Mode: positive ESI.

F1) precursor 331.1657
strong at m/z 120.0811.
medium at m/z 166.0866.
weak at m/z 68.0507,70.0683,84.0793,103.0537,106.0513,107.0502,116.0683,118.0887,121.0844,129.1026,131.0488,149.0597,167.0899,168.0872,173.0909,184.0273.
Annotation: The ion is C18H23N2O4+. Class: Carboxylic acids and derivatives. tR 0.5 min.
Possible structures for C9H11NO2 [2M+H]+ (probability): 0.30 Phenylalanine, NC(Cc1ccccc1)C(=O)O; 0.70 other
Annotated peaks: 120.0811: C8H10N+; 131.0488: C9H7O+; 166.0866: C9H12NO2+

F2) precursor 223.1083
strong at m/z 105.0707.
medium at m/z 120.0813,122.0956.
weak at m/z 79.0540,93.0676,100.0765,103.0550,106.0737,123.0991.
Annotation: C11H15N2O3+; most likely C11H14N2O3 as [M+H]+. No structure assigned. tR 0.7 min.
Annotated peaks: 79.0540: C6H7+; 103.0550: C8H7+; 105.0707: C8H9+; 120.0813: C8H10N+

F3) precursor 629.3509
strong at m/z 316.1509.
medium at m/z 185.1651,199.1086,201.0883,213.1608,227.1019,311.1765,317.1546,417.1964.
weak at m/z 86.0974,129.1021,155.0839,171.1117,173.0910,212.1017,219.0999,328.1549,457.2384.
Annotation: C28H49N6O10+; most likely C28H48N6O10 as [M+H]+. No structure assigned. Class: Polypeptides. tR 2.8 min.
Annotated peaks: 86.0974: C5H12N+; 129.1021: C6H13N2O+; 185.1651: C10H21N2O+; 199.1086: C9H15N2O3+; 213.1608: C11H21N2O2+; 219.0999: C9H11N6O+; 227.1019: C8H13N5O3+•; 311.1765: C19H23N2O2+; 316.1509: C13H22N3O6+; 328.1549: C19H22NO4+; 417.1964: C12H29N6O10+

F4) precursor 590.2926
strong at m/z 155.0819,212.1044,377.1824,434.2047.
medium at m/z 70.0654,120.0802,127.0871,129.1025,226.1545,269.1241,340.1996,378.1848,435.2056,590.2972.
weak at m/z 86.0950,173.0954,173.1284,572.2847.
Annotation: C27H40N7O8+; most likely C27H39N7O8 as [M+H]+. No structure assigned. Class: Polypeptides. tR 3.1 min.
Possible structures for C27H39N7O8 [M+H]+ (probability): 0.16 CC(C)C(NC(=O)CN)C(=O)NCC(=O)N1CCCC1C(=O)NCC(=O)NCC(=O)NC(Cc1ccccc1)C(=O)O (in silico); 0.84 other
Annotated peaks: 70.0654: C4H8N+; 120.0802: C8H10N+; 127.0871: C6H11N2O+; 129.1025: C6H13N2O+; 155.0819: C7H11N2O2+; 173.0954: C10H11N3+•; 173.1284: C8H17N2O2+; 212.1044: C9H14N3O3+; 340.1996: C15H26N5O4+; 377.1824: C18H25N4O5+; 434.2047: C20H28N5O6+; 572.2847: C27H38N7O7+ loss of H2O; 590.2972: C27H40N7O8+ (precursor)

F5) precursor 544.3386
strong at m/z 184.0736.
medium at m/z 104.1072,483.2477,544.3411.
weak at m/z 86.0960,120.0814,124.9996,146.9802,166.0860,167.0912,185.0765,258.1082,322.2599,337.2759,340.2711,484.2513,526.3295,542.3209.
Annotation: lysophosphatidylcholine; LPC 20:4; C28H50NO7P; [M+H]+. tR 6.3 min.
Annotated peaks: 86.0960: C5H12N+; 104.1072: C5H14NO+; 124.9996: C2H6O4P+; 184.0736: C5H15NO4P+; 544.3411: C28H51NO7P+ (precursor)

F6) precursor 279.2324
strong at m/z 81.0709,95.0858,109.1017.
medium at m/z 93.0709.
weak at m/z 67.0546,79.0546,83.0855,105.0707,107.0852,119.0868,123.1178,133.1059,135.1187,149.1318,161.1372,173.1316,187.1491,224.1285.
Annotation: The ion is C18H31O2+. Class: Fatty Acyls. tR 6.4 min.
Annotated peaks: 67.0546: C5H7+; 79.0546: C6H7+; 81.0709: C6H9+; 83.0855: C6H11+; 93.0709: C7H9+; 95.0858: C7H11+; 105.0707: C8H9+; 107.0852: C8H11+; 109.1017: C8H13+; 119.0868: C9H11+; 123.1178: C9H15+

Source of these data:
Organism or sample type: Acinonyx jubatus
MS platform: maXis
Treatment: beef-only diet
Method: C18 UHPLC, maXis Q-TOF, positive mode
Extract: 50% methanol
Material: feces
Title: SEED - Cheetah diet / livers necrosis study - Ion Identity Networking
